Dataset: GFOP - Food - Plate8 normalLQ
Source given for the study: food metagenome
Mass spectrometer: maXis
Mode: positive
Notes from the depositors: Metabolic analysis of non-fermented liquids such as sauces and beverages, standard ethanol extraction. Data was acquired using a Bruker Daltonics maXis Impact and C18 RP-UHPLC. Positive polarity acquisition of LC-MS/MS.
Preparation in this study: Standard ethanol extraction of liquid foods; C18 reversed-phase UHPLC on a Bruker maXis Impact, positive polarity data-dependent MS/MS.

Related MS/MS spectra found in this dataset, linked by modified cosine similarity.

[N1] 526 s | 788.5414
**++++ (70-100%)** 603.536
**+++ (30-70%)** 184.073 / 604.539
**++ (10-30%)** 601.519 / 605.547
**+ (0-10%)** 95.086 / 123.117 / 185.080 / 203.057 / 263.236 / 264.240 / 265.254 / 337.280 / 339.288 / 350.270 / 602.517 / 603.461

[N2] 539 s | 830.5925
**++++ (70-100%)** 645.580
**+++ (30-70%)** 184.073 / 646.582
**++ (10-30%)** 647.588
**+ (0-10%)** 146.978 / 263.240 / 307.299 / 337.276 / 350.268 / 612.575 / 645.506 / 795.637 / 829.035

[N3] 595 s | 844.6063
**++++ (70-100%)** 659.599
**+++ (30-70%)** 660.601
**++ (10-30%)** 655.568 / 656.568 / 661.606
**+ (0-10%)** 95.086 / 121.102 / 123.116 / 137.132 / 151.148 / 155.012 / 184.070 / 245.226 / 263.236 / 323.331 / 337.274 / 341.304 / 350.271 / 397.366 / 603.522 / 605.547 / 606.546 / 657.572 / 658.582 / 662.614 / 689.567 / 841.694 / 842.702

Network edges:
N2 - N1: 42.051 (+C3H6)
N3 - N1: 56.065 (+C4H8)

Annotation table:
N1: phosphatidylserine; PS 36:2; C42H78NO10P; [M+H]+. Only the total of carbons and double bonds is known.
N2: C45H85NO10P+; most likely C45H84NO10P as [M+H]+. No structure assigned. Class: Glycerophospholipids.
N3: PS 40:2, C46H86NO10P, [M+H]+; phosphatidylserine by its class-specific fragments.
